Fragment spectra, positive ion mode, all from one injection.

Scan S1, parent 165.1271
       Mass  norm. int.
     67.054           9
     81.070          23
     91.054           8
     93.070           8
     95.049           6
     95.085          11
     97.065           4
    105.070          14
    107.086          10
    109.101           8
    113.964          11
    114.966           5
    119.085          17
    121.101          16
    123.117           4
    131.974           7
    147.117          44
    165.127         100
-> The ion is C11H17O+. Likely class: Organooxygen compounds. Confidence 1.00. Retention time: 13.8 min.
Annotated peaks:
- m/z 67.054 C5H7+ (C6H10O lost)
- m/z 81.070 C6H9+ (C5H8O lost)
- m/z 91.054 C7H7+ (C4H10O lost)
- m/z 93.070 C7H9+ (C4H8O lost)
- m/z 95.049 C6H7O+ (C5H10 lost)
- m/z 95.085 C7H11+ (C4H6O lost)
- m/z 97.065 C6H9O+ (C5H8 lost)
- m/z 105.070 C8H9+ (C3H8O lost)
- m/z 107.086 C8H11+ (C3H6O lost)
- m/z 109.101 C8H13+ (C3H4O lost)
- m/z 119.085 C9H11+ (C2H6O lost)
- m/z 121.101 C9H13+ (C2H4O lost)
- m/z 123.117 C9H15+ (C2H2O lost)
- m/z 147.117 C11H15+ (H2O lost)
- m/z 165.127 C11H17O+ (precursor)

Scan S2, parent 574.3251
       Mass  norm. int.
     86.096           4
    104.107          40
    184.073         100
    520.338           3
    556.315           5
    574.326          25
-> The ion is C26H54ClNO8P+. Likely class: Glycerophospholipids. Confidence 0.90. Retention time: 13.9 min.
Structure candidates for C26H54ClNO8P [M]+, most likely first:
- CCCCCCCCC(O)C(Cl)CCCCCCCC(=O)OC(CO)CO[P+]([O-])(O)OCC[N+](C)(C)C 0.14
- other 0.86
Annotated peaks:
- m/z 86.096 C5H12N+
- m/z 104.107 C5H14NO+
- m/z 556.315 C26H52ClNO7P+ (H2O lost)
- m/z 574.326 C26H54ClNO8P+ (precursor)

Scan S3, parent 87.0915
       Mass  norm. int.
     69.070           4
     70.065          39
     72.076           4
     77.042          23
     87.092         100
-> Likely formula C4H10N2 ([M+H]+, ion C4H11N2+). Confidence 0.98. Retention time: 13.9 min.
Structure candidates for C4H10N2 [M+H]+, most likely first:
- Piperazine, C1CNCCN1 0.34
- butanimidamide, CCCC(=N)N 0.11
- other 0.55
Annotated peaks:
- m/z 70.065 C4H8N+ (NH3 lost)
- m/z 87.092 C4H11N2+ (precursor)

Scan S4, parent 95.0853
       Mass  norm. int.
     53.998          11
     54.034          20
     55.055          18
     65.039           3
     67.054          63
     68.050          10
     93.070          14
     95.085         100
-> The ion is C7H11+. Confidence 0.99. Retention time: 14.0 min.
Annotated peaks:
- m/z 55.055 C4H7+ (C3H4 lost)
- m/z 65.039 C5H5+ (C2H6 lost)
- m/z 67.054 C5H7+ (C2H4 lost)
- m/z 95.085 C7H11+ (precursor)

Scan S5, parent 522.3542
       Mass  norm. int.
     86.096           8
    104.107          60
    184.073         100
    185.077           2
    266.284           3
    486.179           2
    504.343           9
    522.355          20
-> LPC 18:1, C26H52NO7P, [M+H]+; lysophosphatidylcholine by its class-specific fragments. Double-bond position and branching are not determined. Retention time: 14.1 min.
Annotated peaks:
- m/z 86.096 C5H12N+
- m/z 104.107 C5H14NO+
- m/z 184.073 C5H15NO4P+
- m/z 504.343 C26H51NO6P+ (H2O lost)
- m/z 522.355 C26H53NO7P+ (precursor)

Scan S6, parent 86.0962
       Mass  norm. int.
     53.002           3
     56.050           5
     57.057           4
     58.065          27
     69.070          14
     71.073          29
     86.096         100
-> The ion is C5H12N+. May be an in-source fragment. Confidence 1.00. Retention time: 14.1 min.
Annotated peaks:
- m/z 56.050 C3H6N+ (C2H6 lost)
- m/z 58.065 C3H8N+ (C2H4 lost)
- m/z 69.070 C5H9+ (NH3 lost)
- m/z 86.096 C5H12N+ (precursor)

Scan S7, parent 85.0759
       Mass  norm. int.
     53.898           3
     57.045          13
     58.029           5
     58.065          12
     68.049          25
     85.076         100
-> Likely formula C4H8N2 ([M+H]+, ion C4H9N2+). Confidence 0.89. Retention time: 14.1 min.
Annotated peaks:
- m/z 57.045 C2H5N2+ (C2H4 lost)
- m/z 58.065 C3H8N+ (HCN lost)
- m/z 68.049 C4H6N+ (NH3 lost)
- m/z 85.076 C4H9N2+ (precursor)

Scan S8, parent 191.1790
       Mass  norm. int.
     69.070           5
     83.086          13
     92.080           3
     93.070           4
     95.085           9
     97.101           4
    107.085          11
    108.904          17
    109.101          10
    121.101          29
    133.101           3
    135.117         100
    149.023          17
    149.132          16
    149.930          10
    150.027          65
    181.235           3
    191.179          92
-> The ion is C14H23+. Confidence 0.94. Retention time: 14.2 min.
Annotated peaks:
- m/z 69.070 C5H9+
- m/z 83.086 C6H11+
- m/z 93.070 C7H9+ (C7H14 lost)
- m/z 95.085 C7H11+ (C7H12 lost)
- m/z 107.085 C8H11+ (C6H12 lost)
- m/z 109.101 C8H13+ (C6H10 lost)
- m/z 121.101 C9H13+ (C5H10 lost)
- m/z 135.117 C10H15+ (C4H8 lost)
- m/z 149.132 C11H17+ (C3H6 lost)
- m/z 191.179 C14H23+ (precursor)

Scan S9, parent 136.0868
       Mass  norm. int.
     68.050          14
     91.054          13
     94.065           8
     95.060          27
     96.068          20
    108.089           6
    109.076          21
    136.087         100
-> The ion is C7H10N3+. Confidence 1.00. Retention time: 14.2 min.
Annotated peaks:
- m/z 68.050 C4H6N+ (C3H4N2 lost)
- m/z 94.065 C6H8N+ (CH2N2 lost)
- m/z 95.060 C5H7N2+ (C2H3N lost)
- m/z 109.076 C6H9N2+ (HCN lost)
- m/z 136.087 C7H10N3+ (precursor)

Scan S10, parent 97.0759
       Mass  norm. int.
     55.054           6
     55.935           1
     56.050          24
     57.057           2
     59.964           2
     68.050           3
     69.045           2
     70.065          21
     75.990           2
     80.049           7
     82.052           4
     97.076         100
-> The ion is C5H9N2+. Confidence 1.00. Retention time: 14.2 min.
Annotated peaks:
- m/z 55.054 C4H7+ (CH2N2 lost)
- m/z 56.050 C3H6N+ (C2H3N lost)
- m/z 68.050 C4H6N+ (CH3N lost)
- m/z 69.045 C3H5N2+ (C2H4 lost)
- m/z 70.065 C4H8N+ (HCN lost)
- m/z 80.049 C5H6N+ (NH3 lost)
- m/z 97.076 C5H9N2+ (precursor)

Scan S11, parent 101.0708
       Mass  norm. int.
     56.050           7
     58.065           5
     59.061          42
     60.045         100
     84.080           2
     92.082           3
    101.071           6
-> The ion is C4H9N2O+. Confidence 1.00. Retention time: 14.3 min.
Annotated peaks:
- m/z 56.050 C3H6N+ (CH3NO lost)
- m/z 58.065 C3H8N+ (HNCO lost)
- m/z 59.061 C2H7N2+ (C2H2O lost)
- m/z 60.045 C2H6NO+ (C2H3N lost)
- m/z 101.071 C4H9N2O+ (precursor)

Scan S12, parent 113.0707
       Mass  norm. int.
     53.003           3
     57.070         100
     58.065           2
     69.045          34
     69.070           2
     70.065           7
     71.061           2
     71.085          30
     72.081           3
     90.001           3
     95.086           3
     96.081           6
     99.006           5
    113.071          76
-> The ion is C5H9N2O+. Confidence 0.99. Retention time: 14.3 min.
Structure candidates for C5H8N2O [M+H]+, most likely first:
- OCCn1ccnc1 0.13
- other 0.87
Annotated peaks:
- m/z 57.070 C4H9+ (CN2O lost)
- m/z 69.045 C3H5N2+ (C2H4O lost)
- m/z 70.065 C4H8N+ (HNCO lost)
- m/z 113.071 C5H9N2O+ (precursor)

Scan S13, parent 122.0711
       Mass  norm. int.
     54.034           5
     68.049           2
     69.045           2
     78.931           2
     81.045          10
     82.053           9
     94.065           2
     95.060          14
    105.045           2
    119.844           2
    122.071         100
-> The ion is C6H8N3+. Confidence 1.00. Retention time: 14.4 min.
Annotated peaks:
- m/z 54.034 C3H4N+ (C3H4N2 lost)
- m/z 68.049 C4H6N+ (C2H2N2 lost)
- m/z 69.045 C3H5N2+ (C3H3N lost)
- m/z 81.045 C4H5N2+ (C2H3N lost)
- m/z 95.060 C5H7N2+ (HCN lost)
- m/z 105.045 C6H5N2+ (NH3 lost)
- m/z 122.071 C6H8N3+ (precursor)

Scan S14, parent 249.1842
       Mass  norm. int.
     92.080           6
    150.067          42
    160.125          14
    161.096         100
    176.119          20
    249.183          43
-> The ion is C16H25O2+. Confidence 0.96. Retention time: 14.6 min.
Annotated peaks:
- m/z 150.067 C9H10O2+•
- m/z 160.125 C12H16+•
- m/z 161.096 C11H13O+ (C5H12O lost)
- m/z 176.119 C12H16O+•
- m/z 249.183 C16H25O2+ (precursor)

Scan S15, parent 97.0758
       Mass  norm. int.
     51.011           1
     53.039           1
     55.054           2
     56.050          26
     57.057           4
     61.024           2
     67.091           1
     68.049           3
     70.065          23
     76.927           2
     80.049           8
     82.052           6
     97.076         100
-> The ion is C5H9N2+. Confidence 1.00. Retention time: 14.7 min.
Annotated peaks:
- m/z 53.039 C4H5+ (CH4N2 lost)
- m/z 55.054 C4H7+ (CH2N2 lost)
- m/z 56.050 C3H6N+ (C2H3N lost)
- m/z 68.049 C4H6N+ (CH3N lost)
- m/z 70.065 C4H8N+ (HCN lost)
- m/z 80.049 C5H6N+ (NH3 lost)
- m/z 97.076 C5H9N2+ (precursor)

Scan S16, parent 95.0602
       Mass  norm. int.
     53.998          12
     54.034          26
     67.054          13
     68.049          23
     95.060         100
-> The ion is C5H7N2+. Confidence 1.00. Retention time: 14.7 min.
Annotated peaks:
- m/z 54.034 C3H4N+ (C2H3N lost)
- m/z 68.049 C4H6N+ (HCN lost)
- m/z 95.060 C5H7N2+ (precursor)

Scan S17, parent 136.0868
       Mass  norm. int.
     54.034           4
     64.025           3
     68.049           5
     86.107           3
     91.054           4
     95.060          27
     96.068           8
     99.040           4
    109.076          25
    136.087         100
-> The ion is C7H10N3+. Confidence 1.00. Retention time: 14.7 min.
Annotated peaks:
- m/z 54.034 C3H4N+ (C4H6N2 lost)
- m/z 68.049 C4H6N+ (C3H4N2 lost)
- m/z 95.060 C5H7N2+ (C2H3N lost)
- m/z 109.076 C6H9N2+ (HCN lost)
- m/z 136.087 C7H10N3+ (precursor)

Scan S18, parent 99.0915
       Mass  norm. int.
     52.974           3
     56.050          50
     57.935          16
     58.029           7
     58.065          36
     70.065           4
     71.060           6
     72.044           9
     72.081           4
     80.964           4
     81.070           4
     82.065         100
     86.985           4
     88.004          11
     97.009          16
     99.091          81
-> The ion is C5H11N2+. Confidence 1.00. Retention time: 14.7 min.
Annotated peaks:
- m/z 56.050 C3H6N+ (C2H5N lost)
- m/z 58.065 C3H8N+ (C2H3N lost)
- m/z 70.065 C4H8N+ (CH3N lost)
- m/z 71.060 C3H7N2+ (C2H4 lost)
- m/z 82.065 C5H8N+ (NH3 lost)
- m/z 99.091 C5H11N2+ (precursor)

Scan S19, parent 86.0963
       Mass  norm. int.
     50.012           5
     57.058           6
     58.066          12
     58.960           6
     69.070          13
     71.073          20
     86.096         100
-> The ion is C5H12N+. Confidence 1.00. Retention time: 14.8 min.
Annotated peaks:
- m/z 58.066 C3H8N+ (C2H4 lost)
- m/z 69.070 C5H9+ (NH3 lost)
- m/z 86.096 C5H12N+ (precursor)

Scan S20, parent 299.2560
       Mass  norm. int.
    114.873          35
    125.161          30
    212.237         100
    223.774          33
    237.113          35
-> No confident match or formula. Retention time: 15.2 min.

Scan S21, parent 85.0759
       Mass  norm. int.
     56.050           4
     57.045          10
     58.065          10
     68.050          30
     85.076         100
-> The ion is C4H9N2+. Confidence 1.00. Retention time: 15.2 min.
Structure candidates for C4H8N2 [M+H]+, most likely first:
- 4-aminobutanenitrile, N#CCCCN 0.11
- 2-methylpropane-1,3-diimine, CC(C=N)C=N 0.04
- other 0.85
Annotated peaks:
- m/z 56.050 C3H6N+ (CH3N lost)
- m/z 57.045 C2H5N2+ (C2H4 lost)
- m/z 58.065 C3H8N+ (HCN lost)
- m/z 68.050 C4H6N+ (NH3 lost)
- m/z 85.076 C4H9N2+ (precursor)

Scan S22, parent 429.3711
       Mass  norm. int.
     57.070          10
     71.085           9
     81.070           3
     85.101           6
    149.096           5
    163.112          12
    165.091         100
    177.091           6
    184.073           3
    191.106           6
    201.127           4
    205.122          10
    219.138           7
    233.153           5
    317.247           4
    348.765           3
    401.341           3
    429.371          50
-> The ion is C29H49O2+. Likely class: Prenol lipids. Confidence 0.99. Retention time: 15.6 min.
Structure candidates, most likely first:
- Cc1c(C)c2c(c(C)c1O)C=CC(C)(CCCC(C)CCCC(C)CCCC(C)C)O2 as [M+H]+ 0.12
- Tocopherylquinone, CC1=C(C)C(=O)C(CCC(C)(O)CCCC(C)CCCC(C)CCCC(C)C)=C(C)C1=O as [M+H-H2O]+ 0.09
- Cc1c(C)c2c(c(C)c1O)CCC(C)(CCCC(C)CCCC(C)CCCC(C)(C)O)O2 as [M+H-H2O]+ 0.04
- 13-hydroxy-alpha-tocopherol, Cc1c(C)c2c(c(C)c1O)CCC(C)(CCCC(C)CCCC(C)CCCC(C)CO)O2 as [M+H-H2O]+ 0.03
- other 0.72
Annotated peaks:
- m/z 57.070 C4H9+
- m/z 71.085 C5H11+
- m/z 85.101 C6H13+
- m/z 149.096 C10H13O+
- m/z 163.112 C11H15O+
- m/z 165.091 C10H13O2+
- m/z 177.091 C11H13O2+
- m/z 191.106 C12H15O2+
- m/z 205.122 C13H17O2+
- m/z 219.138 C14H19O2+
- m/z 233.153 C15H21O2+
- m/z 317.247 C21H33O2+
- m/z 429.371 C29H49O2+ (precursor)

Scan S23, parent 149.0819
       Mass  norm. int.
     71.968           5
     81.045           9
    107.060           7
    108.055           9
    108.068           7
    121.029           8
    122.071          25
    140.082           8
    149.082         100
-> The ion is C7H9N4+. Confidence 1.00. Retention time: 17.3 min.
Annotated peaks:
- m/z 81.045 C4H5N2+ (C3H4N2 lost)
- m/z 107.060 C6H7N2+ (CH2N2 lost)
- m/z 108.055 C5H6N3+ (C2H3N lost)
- m/z 108.068 C6H8N2+•
- m/z 122.071 C6H8N3+ (HCN lost)
- m/z 149.082 C7H9N4+ (precursor)

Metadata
Organism: Homo sapiens
Preparation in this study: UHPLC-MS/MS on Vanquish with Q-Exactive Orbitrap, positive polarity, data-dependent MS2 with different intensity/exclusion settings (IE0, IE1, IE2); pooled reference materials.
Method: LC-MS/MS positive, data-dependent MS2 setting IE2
Material: serum (reference material SRM 909c)
Study: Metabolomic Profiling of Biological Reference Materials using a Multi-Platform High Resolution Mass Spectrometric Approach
